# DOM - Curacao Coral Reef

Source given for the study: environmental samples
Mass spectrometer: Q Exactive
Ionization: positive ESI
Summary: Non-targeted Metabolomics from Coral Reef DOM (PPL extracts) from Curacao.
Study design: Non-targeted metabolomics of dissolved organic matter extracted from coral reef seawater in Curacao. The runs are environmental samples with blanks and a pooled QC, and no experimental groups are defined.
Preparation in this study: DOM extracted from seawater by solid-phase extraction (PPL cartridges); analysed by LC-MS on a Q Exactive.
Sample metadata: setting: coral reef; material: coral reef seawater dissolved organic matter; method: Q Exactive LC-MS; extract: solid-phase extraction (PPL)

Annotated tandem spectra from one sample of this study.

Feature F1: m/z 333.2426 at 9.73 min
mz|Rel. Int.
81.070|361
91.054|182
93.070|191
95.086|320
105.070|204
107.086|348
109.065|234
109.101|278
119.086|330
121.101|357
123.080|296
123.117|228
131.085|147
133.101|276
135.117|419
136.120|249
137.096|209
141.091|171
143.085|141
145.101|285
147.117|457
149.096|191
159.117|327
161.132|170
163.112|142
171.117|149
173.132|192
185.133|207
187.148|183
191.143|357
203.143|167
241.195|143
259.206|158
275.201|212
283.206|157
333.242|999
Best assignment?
Composition C21H33O3+; not identified further. (p = 1.00).
Peak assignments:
  333.242 = precursor
  283.206 = C20H27O+ (CH6O2 lost)
  275.201 = C18H27O2+ (C3H6O lost)
  259.206 = C18H27O+ (C3H6O2 lost)
  241.195 = C18H25+ (C3H8O3 lost)
  203.143 = C14H19O+
  191.143 = C13H19O+
  187.148 = C14H19+
  185.133 = C14H17+
  173.132 = C13H17+
  171.117 = C13H15+
  163.112 = C11H15O+
  161.132 = C12H17+
  159.117 = C12H15+
  149.096 = C10H13O+
  147.117 = C11H15+
  145.101 = C11H13+
  143.085 = C11H11+
  141.091 = C8H13O2+
  137.096 = C9H13O+
  135.117 = C10H15+
  133.101 = C10H13+
  131.085 = C10H11+
  123.117 = C9H15+
  123.080 = C8H11O+
  121.101 = C9H13+
  119.086 = C9H11+
  109.101 = C8H13+
  109.065 = C7H9O+
  107.086 = C8H11+
  105.070 = C8H9+
  95.086 = C7H11+
  93.070 = C7H9+
  91.054 = C7H7+
  81.070 = C6H9+
Chance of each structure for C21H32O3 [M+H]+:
  0.11 5beta-dihydrodeoxycorticosterone, CC12CCC(=O)CC1CCC1C2CCC2(C)C(C(=O)CO)CCC12
  0.05 Alfaxalone, CC(=O)C1CCC2C3CCC4CC(O)CCC4(C)C3C(=O)CC12C
  0.84 other

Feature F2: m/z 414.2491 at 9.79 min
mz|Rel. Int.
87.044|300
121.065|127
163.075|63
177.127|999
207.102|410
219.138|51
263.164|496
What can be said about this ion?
Composition C21H36NO7+; not identified further. Class: Benzene and substituted derivatives. (p = 0.95).
Peak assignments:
  263.164 = C16H23O3+
  219.138 = C14H19O2+
  207.102 = C12H15O3+
  177.127 = C12H17O+
  163.075 = C10H11O2+
  121.065 = C8H9O+
  87.044 = C4H7O2+

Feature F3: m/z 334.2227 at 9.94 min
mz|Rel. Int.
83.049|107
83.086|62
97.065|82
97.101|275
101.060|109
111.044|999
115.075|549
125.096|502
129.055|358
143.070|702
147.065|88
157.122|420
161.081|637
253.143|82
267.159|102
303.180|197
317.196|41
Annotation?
Composition C16H32NO6+; not identified further. Class: Fatty Acyls. (p = 1.00).
Peak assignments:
  317.196 = C16H29O6+ (NH3 lost)
  303.180 = C15H27O6+ (CH5N lost)
  267.159 = C15H23O4+ (CH9NO2 lost)
  253.143 = C14H21O4+ (C2H11NO2 lost)
  161.081 = C7H13O4+
  157.122 = C9H17O2+
  147.065 = C6H11O4+
  143.070 = C7H11O3+
  129.055 = C6H9O3+
  125.096 = C8H13O+
  115.075 = C6H11O2+
  111.044 = C6H7O2+
  101.060 = C5H9O2+
  97.101 = C7H13+
  97.065 = C6H9O+
  83.086 = C6H11+
  83.049 = C5H7O+

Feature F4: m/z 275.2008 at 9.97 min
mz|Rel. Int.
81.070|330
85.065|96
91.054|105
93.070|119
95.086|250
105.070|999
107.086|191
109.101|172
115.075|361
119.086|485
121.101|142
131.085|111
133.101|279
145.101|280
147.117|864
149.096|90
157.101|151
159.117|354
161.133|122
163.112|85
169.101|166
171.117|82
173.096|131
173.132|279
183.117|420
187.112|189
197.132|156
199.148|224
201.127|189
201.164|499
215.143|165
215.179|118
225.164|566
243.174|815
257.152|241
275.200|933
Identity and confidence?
Composition C18H27O2+; not identified further. (p = 1.00).
Peak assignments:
  275.200 = precursor
  243.174 = C17H23O+ (CH4O lost)
  225.164 = C17H21+ (CH6O2 lost)
  215.179 = C16H23+ (C2H4O2 lost)
  215.143 = C15H19O+ (C3H8O lost)
  201.164 = C15H21+ (C3H6O2 lost)
  201.127 = C14H17O+ (C4H10O lost)
  199.148 = C15H19+ (C3H8O2 lost)
  197.132 = C15H17+ (C3H10O2 lost)
  187.112 = C13H15O+ (C5H12O lost)
  173.132 = C13H17+
  173.096 = C12H13O+
  171.117 = C13H15+
  163.112 = C11H15O+
  161.133 = C12H17+
  159.117 = C12H15+
  157.101 = C12H13+
  149.096 = C10H13O+
  147.117 = C11H15+
  145.101 = C11H13+
  133.101 = C10H13+
  131.085 = C10H11+
  121.101 = C9H13+
  119.086 = C9H11+
  115.075 = C6H11O2+
  109.101 = C8H13+
  107.086 = C8H11+
  105.070 = C8H9+
  95.086 = C7H11+
  93.070 = C7H9+
  91.054 = C7H7+
  85.065 = C5H9O+
  81.070 = C6H9+

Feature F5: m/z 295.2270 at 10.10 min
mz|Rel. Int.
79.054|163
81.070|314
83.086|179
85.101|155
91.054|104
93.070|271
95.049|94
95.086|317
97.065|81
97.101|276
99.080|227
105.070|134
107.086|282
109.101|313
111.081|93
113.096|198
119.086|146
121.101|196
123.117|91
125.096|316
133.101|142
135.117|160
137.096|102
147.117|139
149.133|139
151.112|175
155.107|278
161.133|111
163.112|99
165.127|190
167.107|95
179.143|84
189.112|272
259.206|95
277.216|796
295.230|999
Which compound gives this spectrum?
C18H30O3, [M+H]+: FA 18:3;O or an isomer (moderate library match). The places of the oxygens and of any double bond are not determined. (fatty acid).
Peak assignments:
  295.230 = precursor
  277.216 = C18H29O2+ (H2O lost)
  179.143 = C12H19O+
  165.127 = C11H17O+
  163.112 = C11H15O+
  161.133 = C12H17+
  151.112 = C10H15O+
  149.133 = C11H17+
  147.117 = C11H15+
  137.096 = C9H13O+
  135.117 = C10H15+
  133.101 = C10H13+
  125.096 = C8H13O+
  123.117 = C9H15+
  121.101 = C9H13+
  119.086 = C9H11+
  113.096 = C7H13O+
  109.101 = C8H13+
  107.086 = C8H11+
  105.070 = C8H9+
  99.080 = C6H11O+
  97.101 = C7H13+
  97.065 = C6H9O+
  95.086 = C7H11+
  95.049 = C6H7O+
  93.070 = C7H9+
  91.054 = C7H7+
  85.101 = C6H13+
  83.086 = C6H11+
  81.070 = C6H9+
  79.054 = C6H7+

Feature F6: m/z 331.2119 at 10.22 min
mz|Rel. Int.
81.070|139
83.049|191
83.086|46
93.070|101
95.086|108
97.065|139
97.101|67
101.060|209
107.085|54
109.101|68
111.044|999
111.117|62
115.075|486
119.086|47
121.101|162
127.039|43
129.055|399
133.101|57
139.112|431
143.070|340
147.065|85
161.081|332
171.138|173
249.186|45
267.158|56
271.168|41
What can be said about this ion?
Ion C17H31O6+, likely [M+H]+ of C17H30O6; structure open. Class: Fatty Acyls. (p = 0.99).
Peak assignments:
  267.158 = C15H23O4+ (C2H8O2 lost)
  249.186 = C16H25O2+ (CH6O4 lost)
  171.138 = C10H19O2+
  161.081 = C7H13O4+
  147.065 = C6H11O4+
  143.070 = C7H11O3+
  139.112 = C9H15O+
  133.101 = C10H13+
  129.055 = C6H9O3+
  127.039 = C6H7O3+
  121.101 = C9H13+
  119.086 = C9H11+
  115.075 = C6H11O2+
  111.117 = C8H15+
  111.044 = C6H7O2+
  109.101 = C8H13+
  107.085 = C8H11+
  101.060 = C5H9O2+
  97.101 = C7H13+
  97.065 = C6H9O+
  95.086 = C7H11+
  93.070 = C7H9+
  83.086 = C6H11+
  83.049 = C5H7O+
  81.070 = C6H9+

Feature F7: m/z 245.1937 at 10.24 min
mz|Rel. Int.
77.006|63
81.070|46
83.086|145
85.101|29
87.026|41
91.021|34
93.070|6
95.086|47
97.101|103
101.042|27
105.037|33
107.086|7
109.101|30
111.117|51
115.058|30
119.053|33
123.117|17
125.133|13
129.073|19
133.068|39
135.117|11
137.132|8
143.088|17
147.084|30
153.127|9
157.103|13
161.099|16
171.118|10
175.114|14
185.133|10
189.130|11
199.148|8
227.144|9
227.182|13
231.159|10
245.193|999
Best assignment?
Ion C14H29OS+, likely [M+H]+ of C14H28OS; structure open. (p = 0.90).
Peak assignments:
  245.193 = precursor
  189.130 = C10H21OS+ (C4H8 lost)
  175.114 = C9H19OS+ (C5H10 lost)
  161.099 = C8H17OS+ (C6H12 lost)
  153.127 = C10H17O+ (C4H12S lost)
  147.084 = C7H15OS+ (C7H14 lost)
  143.088 = C8H15S+
  137.132 = C10H17+
  133.068 = C6H13OS+
  129.073 = C7H13S+
  125.133 = C9H17+
  123.117 = C9H15+
  119.053 = C5H11OS+
  115.058 = C6H11S+
  111.117 = C8H15+
  109.101 = C8H13+
  107.086 = C8H11+
  105.037 = C4H9OS+
  101.042 = C5H9S+
  97.101 = C7H13+
  95.086 = C7H11+
  93.070 = C7H9+
  91.021 = C3H7OS+
  87.026 = C4H7S+
  85.101 = C6H13+
  83.086 = C6H11+
  81.070 = C6H9+
  77.006 = C2H5OS+

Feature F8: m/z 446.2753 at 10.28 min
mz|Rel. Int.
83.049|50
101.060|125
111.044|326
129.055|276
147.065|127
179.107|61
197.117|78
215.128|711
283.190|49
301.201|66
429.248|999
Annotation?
Composition C22H40NO8+; not identified further. (p = 1.00).
Peak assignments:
  429.248 = C22H37O8+ (NH3 lost)
  301.201 = C16H29O5+
  283.190 = C16H27O4+
  215.128 = C11H19O4+
  197.117 = C11H17O3+
  179.107 = C11H15O2+
  147.065 = C6H11O4+
  129.055 = C6H9O3+
  111.044 = C6H7O2+
  101.060 = C5H9O2+
  83.049 = C5H7O+
